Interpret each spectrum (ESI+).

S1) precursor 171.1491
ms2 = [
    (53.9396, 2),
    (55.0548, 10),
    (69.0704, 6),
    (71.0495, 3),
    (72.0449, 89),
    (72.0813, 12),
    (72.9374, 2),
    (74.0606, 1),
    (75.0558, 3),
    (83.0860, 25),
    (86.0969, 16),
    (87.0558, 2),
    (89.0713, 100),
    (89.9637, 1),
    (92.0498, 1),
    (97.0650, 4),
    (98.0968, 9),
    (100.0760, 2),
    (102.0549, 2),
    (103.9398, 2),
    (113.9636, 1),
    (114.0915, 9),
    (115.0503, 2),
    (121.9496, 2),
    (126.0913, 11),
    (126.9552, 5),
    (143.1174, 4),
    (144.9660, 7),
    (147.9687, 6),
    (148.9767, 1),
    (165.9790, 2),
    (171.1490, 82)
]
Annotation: Ion C9H19N2O+, likely [M+H]+ of C9H18N2O; structure open. Observed at 0.5 min.
Annotated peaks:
  171.1490 = precursor
  143.1174 = C7H15N2O+
  126.0913 = C7H12NO+
  114.0915 = C6H12NO+
  98.0968 = C6H12N+
  97.0650 = C6H9O+
  89.0713 = C3H9N2O+
  86.0969 = C5H12N+
  83.0860 = C6H11+
  72.0813 = C4H10N+
  72.0449 = C3H6NO+
  69.0704 = C5H9+
  55.0548 = C4H7+
Chance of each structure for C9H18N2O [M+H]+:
  3-Cyclohexyl-1,1-dimethylurea, CN(C)C(=O)NC1CCCCC1: 37%
  something else: 63%

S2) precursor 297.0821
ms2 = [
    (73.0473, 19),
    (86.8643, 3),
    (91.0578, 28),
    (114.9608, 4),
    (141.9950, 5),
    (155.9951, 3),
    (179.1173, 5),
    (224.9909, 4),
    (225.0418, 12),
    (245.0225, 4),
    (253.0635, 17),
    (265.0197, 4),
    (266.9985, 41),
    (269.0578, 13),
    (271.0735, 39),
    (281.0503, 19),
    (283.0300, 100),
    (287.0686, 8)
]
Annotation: Not annotated. Observed at 0.5 min.

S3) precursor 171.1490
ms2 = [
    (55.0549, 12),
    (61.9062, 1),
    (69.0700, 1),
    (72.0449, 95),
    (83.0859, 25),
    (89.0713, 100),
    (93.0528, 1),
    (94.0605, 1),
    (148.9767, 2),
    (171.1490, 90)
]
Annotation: Ion C9H19N2O+, likely [M+H]+ of C9H18N2O; structure open. Observed at 1.3 min.
Annotated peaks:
  171.1490 = precursor
  89.0713 = C3H9N2O+
  83.0859 = C6H11+
  72.0449 = C3H6NO+
  55.0549 = C4H7+
Chance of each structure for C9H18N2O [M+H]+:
  3-Cyclohexyl-1,1-dimethylurea, CN(C)C(=O)NC1CCCCC1: 28%
  something else: 72%

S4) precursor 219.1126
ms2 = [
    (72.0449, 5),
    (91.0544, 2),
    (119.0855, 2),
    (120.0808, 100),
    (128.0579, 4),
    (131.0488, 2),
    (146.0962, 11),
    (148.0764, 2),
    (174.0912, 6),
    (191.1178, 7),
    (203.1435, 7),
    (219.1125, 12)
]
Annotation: Ion formula C12H15N2O2+; adduct and structure open. Observed at 1.5 min.
Annotated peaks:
  219.1125 = precursor
  191.1178 = C11H15N2O+
  174.0912 = C11H12NO+
  146.0962 = C10H12N+
  120.0808 = C8H10N+
  72.0449 = C3H6NO+
Chance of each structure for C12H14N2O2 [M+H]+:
  Cyclo(L-Phe-Ala), CC1NC(=O)C(Cc2ccccc2)NC1=O: 46%
  something else: 54%

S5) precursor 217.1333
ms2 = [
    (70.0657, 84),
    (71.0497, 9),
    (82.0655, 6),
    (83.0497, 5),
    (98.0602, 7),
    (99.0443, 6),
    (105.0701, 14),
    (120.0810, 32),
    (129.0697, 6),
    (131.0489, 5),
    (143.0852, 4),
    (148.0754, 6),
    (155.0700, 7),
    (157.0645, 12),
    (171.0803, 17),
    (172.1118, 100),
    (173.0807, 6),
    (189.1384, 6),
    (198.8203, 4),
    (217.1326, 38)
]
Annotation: Ion formula C13H17N2O+; adduct and structure open. Observed at 1.9 min.
Annotated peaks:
  217.1326 = precursor
  189.1384 = C12H17N2+
  172.1118 = C12H14N+
  171.0803 = C12H11O+
  157.0645 = C11H9O+
  148.0754 = C9H10NO+
  143.0852 = C11H11+
  131.0489 = C9H7O+
  129.0697 = C10H9+
  120.0810 = C8H10N+
  105.0701 = C8H9+
  98.0602 = C5H8NO+
  83.0497 = C5H7O+
  82.0655 = C5H8N+
  71.0497 = C4H7O+
  70.0657 = C4H8N+

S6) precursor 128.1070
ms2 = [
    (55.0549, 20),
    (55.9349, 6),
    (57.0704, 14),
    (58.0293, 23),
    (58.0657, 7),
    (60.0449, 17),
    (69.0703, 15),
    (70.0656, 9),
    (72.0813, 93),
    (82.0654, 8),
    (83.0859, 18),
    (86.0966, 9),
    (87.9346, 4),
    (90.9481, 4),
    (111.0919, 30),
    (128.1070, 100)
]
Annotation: Ion formula C7H14NO+; adduct and structure open. Observed at 0.7 min.
Annotated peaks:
  128.1070 = precursor
  86.0966 = C5H12N+
  83.0859 = C6H11+
  82.0654 = C5H8N+
  72.0813 = C4H10N+
  70.0656 = C4H8N+
  69.0703 = C5H9+
  60.0449 = C2H6NO+
  58.0657 = C3H8N+
  58.0293 = C2H4NO+
  57.0704 = C4H9+
  55.0549 = C4H7+

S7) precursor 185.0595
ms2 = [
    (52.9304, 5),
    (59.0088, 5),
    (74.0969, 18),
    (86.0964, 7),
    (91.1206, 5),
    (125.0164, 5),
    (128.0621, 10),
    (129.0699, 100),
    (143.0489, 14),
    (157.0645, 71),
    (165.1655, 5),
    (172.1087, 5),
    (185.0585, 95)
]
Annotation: Ion formula C12H9O2+; adduct and structure open. Observed at 1.9 min.
Annotated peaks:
  185.0585 = precursor
  157.0645 = C11H9O+
  143.0489 = C10H7O+
  129.0699 = C10H9+
  128.0621 = C10H8+•

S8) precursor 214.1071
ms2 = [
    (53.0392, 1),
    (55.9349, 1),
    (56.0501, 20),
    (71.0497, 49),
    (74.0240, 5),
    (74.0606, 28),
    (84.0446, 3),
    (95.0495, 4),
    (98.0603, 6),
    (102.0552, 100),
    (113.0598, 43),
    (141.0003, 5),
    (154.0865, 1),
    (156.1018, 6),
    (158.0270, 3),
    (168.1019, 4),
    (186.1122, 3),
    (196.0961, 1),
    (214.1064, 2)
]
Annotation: C10H15NO4, seen as [M+H]+. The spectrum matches 3-oxo-C6-homoserine lactone, C1CC(NC(=O)CC(=O)CCC)C(=O)O1 (MSI level 2). Observed at 0.7 min.
Annotated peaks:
  214.1064 = precursor
  196.0961 = C10H14NO3+
  186.1122 = C9H16NO3+
  168.1019 = C9H14NO2+
  156.1018 = C8H14NO2+
  113.0598 = C6H9O2+
  102.0552 = C4H8NO2+
  98.0603 = C5H8NO+
  95.0495 = C6H7O+
  84.0446 = C4H6NO+
  74.0606 = C3H8NO+
  74.0240 = C2H4NO2+
  71.0497 = C4H7O+
  56.0501 = C3H6N+
  53.0392 = C4H5+

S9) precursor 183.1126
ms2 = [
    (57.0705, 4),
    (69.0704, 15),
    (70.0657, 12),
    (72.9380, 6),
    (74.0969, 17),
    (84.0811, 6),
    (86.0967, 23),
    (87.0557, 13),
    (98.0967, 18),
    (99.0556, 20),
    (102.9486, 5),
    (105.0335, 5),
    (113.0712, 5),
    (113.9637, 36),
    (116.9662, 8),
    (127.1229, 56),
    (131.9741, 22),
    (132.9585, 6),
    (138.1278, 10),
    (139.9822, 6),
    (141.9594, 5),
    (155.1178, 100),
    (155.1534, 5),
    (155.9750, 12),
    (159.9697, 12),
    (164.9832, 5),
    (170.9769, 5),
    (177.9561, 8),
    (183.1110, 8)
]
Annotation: Ion formula C9H15N2O2+; adduct and structure open. Class: Carboxylic acids and derivatives. Observed at 1.3 min.
Annotated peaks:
  183.1110 = precursor
  155.1178 = C8H15N2O+
  127.1229 = C7H15N2+
  113.0712 = C5H9N2O+
  105.0335 = C7H5O+
  99.0556 = C4H7N2O+
  98.0967 = C6H12N+
  87.0557 = C3H7N2O+
  86.0967 = C5H12N+
  84.0811 = C5H10N+
  74.0969 = C4H12N+
  70.0657 = C4H8N+
  69.0704 = C5H9+
  57.0705 = C4H9+
Chance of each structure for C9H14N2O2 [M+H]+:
  Cyclo(dehydroala-Leu), C=C1NC(=O)C(CC(C)C)NC1=O: 22%
  Cyclo-(dehydroAla-Ile), C=C1NC(=O)C(C(C)CC)NC1=O: 4%
  something else: 74%

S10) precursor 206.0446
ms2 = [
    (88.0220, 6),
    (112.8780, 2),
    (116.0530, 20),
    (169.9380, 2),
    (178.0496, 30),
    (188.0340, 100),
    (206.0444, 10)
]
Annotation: Ion C10H8NO4+, likely [M+H]+ of C10H7NO4; structure open. Observed at 0.6 min.
Annotated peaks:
  206.0444 = precursor
  188.0340 = C10H6NO3+
  178.0496 = C9H8NO3+

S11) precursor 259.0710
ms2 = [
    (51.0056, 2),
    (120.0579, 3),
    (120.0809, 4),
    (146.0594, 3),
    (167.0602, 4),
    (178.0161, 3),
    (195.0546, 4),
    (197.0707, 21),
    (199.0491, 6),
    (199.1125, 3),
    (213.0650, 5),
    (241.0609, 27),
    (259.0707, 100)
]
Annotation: Ion C13H11N2O4+, likely [M+H]+ of C13H10N2O4; structure open. Observed at 1.8 min.
Annotated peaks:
  259.0707 = precursor
  241.0609 = C13H9N2O3+
  197.0707 = C12H9N2O+
  195.0546 = C12H7N2O+
  167.0602 = C11H7N2+
  146.0594 = C9H8NO+
  120.0579 = C8H8O+•
Chance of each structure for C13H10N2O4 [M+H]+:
  O=C(O)c1cc2c([nH]c3ccccc32)c(C(O)O)n1 (in silico): 10%
  O=C(O)C(O)c1nccc2c1[nH]c1c(O)cccc12 (in silico): 4%
  something else: 86%

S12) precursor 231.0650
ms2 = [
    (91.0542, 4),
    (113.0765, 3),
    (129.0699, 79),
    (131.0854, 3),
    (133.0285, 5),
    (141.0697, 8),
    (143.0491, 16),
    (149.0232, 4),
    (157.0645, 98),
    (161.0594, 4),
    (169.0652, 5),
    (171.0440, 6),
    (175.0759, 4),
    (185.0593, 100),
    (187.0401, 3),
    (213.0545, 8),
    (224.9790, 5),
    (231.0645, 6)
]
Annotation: Ion formula C13H11O4+; adduct and structure open. Observed at 1.9 min.
Annotated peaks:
  231.0645 = precursor
  213.0545 = C13H9O3+
  185.0593 = C12H9O2+
  175.0759 = C11H11O2+
  171.0440 = C11H7O2+
  169.0652 = C12H9O+
  157.0645 = C11H9O+
  143.0491 = C10H7O+
  141.0697 = C11H9+
  133.0285 = C8H5O2+
  129.0699 = C10H9+
  91.0542 = C7H7+
Chance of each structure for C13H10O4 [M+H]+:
  O=C1CCC2(O1)C(=O)c1ccccc1C1OC12: 10%
  something else: 90%

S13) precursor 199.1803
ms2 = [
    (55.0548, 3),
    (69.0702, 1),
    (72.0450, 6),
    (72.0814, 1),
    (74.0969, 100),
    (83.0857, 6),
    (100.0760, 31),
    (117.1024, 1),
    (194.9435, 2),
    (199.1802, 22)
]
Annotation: Ion C11H23N2O+, likely [M+H]+ of C11H22N2O; structure open. Observed at 1.3 min.
Annotated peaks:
  199.1802 = precursor
  100.0760 = C5H10NO+
  83.0857 = C6H11+
  74.0969 = C4H12N+
  72.0450 = C3H6NO+
Chance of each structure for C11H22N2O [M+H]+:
  3-cyclohexyl-1,1-diethylurea, CCN(CC)C(=O)NC1CCCCC1: 20%
  something else: 80%

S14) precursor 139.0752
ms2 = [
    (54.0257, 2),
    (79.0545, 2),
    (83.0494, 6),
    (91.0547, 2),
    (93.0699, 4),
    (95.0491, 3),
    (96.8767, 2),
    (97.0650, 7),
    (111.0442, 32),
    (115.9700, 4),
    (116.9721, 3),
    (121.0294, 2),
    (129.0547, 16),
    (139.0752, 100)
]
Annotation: Ion formula C8H11O2+; adduct and structure open. Observed at 1.1 min.
Annotated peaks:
  139.0752 = precursor
  111.0442 = C6H7O2+
  97.0650 = C6H9O+
  95.0491 = C6H7O+
  93.0699 = C7H9+
  91.0547 = C7H7+
  83.0494 = C5H7O+
  79.0545 = C6H7+

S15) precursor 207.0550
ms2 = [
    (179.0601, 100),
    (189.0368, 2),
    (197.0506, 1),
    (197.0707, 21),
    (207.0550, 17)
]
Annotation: [M+H-H2O]+ of C13H8N2O2: phenazine-1-carboxylic acid, O=C(O)c1cccc2nc3ccccc3nc12. Observed at 0.9 min.
Annotated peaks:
  207.0550 = precursor
  179.0601 = C12H7N2+
Chance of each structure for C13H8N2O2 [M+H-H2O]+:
  phenazine-1-carboxylic acid, O=C(O)c1cccc2nc3ccccc3nc12: 96%
  something else: 4%

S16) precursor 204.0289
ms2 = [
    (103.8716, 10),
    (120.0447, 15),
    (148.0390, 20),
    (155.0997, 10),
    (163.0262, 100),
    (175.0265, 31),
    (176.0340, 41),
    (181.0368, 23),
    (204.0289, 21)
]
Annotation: Best ion formula, uncertain: C10H6NO4+. Observed at 0.9 min.
Annotated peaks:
  204.0289 = precursor
  176.0340 = C9H6NO3+
  175.0265 = C9H5NO3+•
  163.0262 = C8H5NO3+•
  148.0390 = C8H6NO2+
  120.0447 = C7H6NO+
Chance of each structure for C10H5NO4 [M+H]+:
  6H-[1,4]dioxino[2,3-f]indole-7,8-dione, O=c1[nH]c2cc3occoc3cc2c1=O: 8%
  Paerucumarin, [C-]#[N+]c1cc2cc(O)c(O)cc2oc1=O: 4%
  7H-[1,4]dioxino[2,3-e]indole-8,9-dione, O=c1[nH]c2ccc3occoc3c2c1=O: 3%
  something else: 85%

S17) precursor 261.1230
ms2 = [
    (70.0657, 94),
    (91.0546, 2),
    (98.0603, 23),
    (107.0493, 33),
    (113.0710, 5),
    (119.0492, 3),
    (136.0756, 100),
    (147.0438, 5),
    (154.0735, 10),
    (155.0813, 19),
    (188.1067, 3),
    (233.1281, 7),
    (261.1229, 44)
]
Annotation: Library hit: cyclo(tyrosyl-prolyl); C14H16N2O3; [M+H]+; O=C1C(Cc2ccc(O)cc2)N=C(O)C2CCCN12. Regioisomers cannot be ruled out by MS2. Observed at 0.9 min.
Annotated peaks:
  261.1229 = precursor
  233.1281 = C13H17N2O2+
  188.1067 = C12H14NO+
  155.0813 = C7H11N2O2+
  154.0735 = C7H10N2O2+•
  147.0438 = C9H7O2+
  136.0756 = C8H10NO+ tyrosine immonium
  119.0492 = C8H7O+
  113.0710 = C5H9N2O+
  107.0493 = C7H7O+ hydroxybenzyl
  98.0603 = C5H8NO+
  70.0657 = C4H8N+ pyrrolinium (proline/pyrrolidine immonium)

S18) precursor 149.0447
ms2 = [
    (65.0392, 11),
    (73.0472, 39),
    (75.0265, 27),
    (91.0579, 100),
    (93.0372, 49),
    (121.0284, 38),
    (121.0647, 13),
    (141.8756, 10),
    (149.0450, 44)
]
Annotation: Unassigned. Observed at 1.7 min.

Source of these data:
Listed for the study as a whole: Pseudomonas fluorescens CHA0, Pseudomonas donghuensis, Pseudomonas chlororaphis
Acquired on: Q Exactive HF
Preparation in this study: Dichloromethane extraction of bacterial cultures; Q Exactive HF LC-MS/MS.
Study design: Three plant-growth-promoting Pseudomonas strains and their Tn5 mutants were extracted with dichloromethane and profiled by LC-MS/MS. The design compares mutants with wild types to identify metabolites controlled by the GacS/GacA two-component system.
Sample: extract: dichloromethane
Study: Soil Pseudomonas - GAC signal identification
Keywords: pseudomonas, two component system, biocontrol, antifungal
